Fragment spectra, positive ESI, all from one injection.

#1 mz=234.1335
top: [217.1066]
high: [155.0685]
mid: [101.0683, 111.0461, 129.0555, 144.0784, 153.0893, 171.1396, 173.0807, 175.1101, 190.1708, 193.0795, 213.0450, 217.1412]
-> Composition C10H20NO5+; not identified further. tR 2.9 min.
Annotated peaks: m/z 129.0555 C6H9O3+ (C4H11NO2 lost); m/z 173.0807 C8H13O4+ (C2H7NO lost); m/z 217.1066 C10H17O5+ (NH3 lost)

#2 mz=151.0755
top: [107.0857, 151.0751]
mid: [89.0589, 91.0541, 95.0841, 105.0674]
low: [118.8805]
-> Ion C9H11O2+, likely [M+H]+ of C9H10O2; structure open. tR 4.1 min.
Chance of each structure for C9H10O2 [M+H]+: 3,4-Dimethylbenzoic acid, Cc1ccc(C(=O)O)cc1C 22%; Hydrocinnamic acid, O=C(O)CCc1ccccc1 9%; 3,5-dimethylbenzoic acid, Cc1cc(C)cc(C(=O)O)c1 8%; 2,3-dimethylbenzoic acid, Cc1cccc(C(=O)O)c1C 7%; 2,4-dimethylbenzoic acid, Cc1ccc(C(=O)O)c(C)c1 5%; not listed 49%
Annotated peaks: m/z 91.0541 C7H7+ (C2H4O2 lost); m/z 107.0857 C8H11+ (CO2 lost); m/z 151.0751 C9H11O2+ (precursor)

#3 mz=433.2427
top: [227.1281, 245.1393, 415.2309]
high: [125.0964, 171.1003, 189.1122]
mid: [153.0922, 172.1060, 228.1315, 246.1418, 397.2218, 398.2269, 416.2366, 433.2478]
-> Best ion formula, uncertain: C21H37O9+. tR 4.4 min.
Annotated peaks: m/z 125.0964 C8H13O+; m/z 189.1122 C9H17O4+; m/z 227.1281 C12H19O4+; m/z 245.1393 C12H21O5+ (C9H16O4 lost); m/z 397.2218 C21H33O7+ (2 H2O lost); m/z 415.2309 C21H35O8+ (H2O lost); m/z 433.2478 C21H37O9+ (precursor)

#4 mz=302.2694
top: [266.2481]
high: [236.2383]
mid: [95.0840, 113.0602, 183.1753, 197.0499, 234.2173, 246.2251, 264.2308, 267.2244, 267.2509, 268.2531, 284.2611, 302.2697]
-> Composition C17H36NO3+; not identified further. tR 4.7 min.
Chance of each structure for C17H35NO3 [M+H]+: 2-dodecyl-5-(hydroxymethyl)pyrrolidine-3,4-diol, CCCCCCCCCCCCC1NC(CO)C(O)C1O 10%; 2-(hydroxymethyl)-6-undecylpiperidine-3,4-diol, CCCCCCCCCCCC1CC(O)C(O)C(CO)N1 5%; not listed 85%
Annotated peaks: m/z 113.0602 C6H9O2+ (C11H27NO lost); m/z 183.1753 C12H23O+ (C5H13NO2 lost); m/z 266.2481 C17H32NO+ (2 H2O lost); m/z 302.2697 C17H36NO3+ (precursor)

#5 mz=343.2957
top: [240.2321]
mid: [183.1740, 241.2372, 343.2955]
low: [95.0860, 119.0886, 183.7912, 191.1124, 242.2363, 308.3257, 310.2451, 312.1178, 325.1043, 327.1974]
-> Composition C19H39N2O3+; not identified further. tR 4.8 min.
Annotated peaks: m/z 183.1740 C12H23O+ (C7H16N2O2 lost); m/z 240.2321 C15H30NO+ (C4H9NO2 lost); m/z 343.2955 C19H39N2O3+ (precursor)

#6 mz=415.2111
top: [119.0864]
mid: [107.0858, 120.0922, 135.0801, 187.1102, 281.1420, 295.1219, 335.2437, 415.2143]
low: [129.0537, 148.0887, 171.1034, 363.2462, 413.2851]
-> Composition C24H31O6+; not identified further. tR 5.4 min.
Annotated peaks: m/z 107.0858 C8H11+; m/z 119.0864 C9H11+; m/z 129.0537 C6H9O3+; m/z 135.0801 C9H11O+; m/z 415.2143 C24H31O6+ (precursor)

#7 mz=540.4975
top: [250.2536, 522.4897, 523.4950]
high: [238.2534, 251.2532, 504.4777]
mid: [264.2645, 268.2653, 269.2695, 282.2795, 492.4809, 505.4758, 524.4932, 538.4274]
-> Composition C33H66NO4+; not identified further. tR 9.7 min.
Annotated peaks: m/z 238.2534 C16H32N+; m/z 250.2536 C17H32N+; m/z 282.2795 C18H36NO+; m/z 504.4777 C33H62NO2+ (2 H2O lost); m/z 522.4897 C33H64NO3+ (H2O lost)

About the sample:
Organism: Homo sapiens
Instrument: maXis
Study design: Skin swabs from a single volunteer were collected at psoriasis lesions and at nearby healthy skin to compare skin metabolites. The design is a pilot observational comparison of lesional versus healthy skin, with blanks and empty swabs.
Sample metadata: method: C18 reverse phase, ESI positive, maXis; extract: ethanol-water (1:1); material: skin swab; clinical group: psoriasis
Study: Metabolites of psoriasis vs healthy skin Pilot study
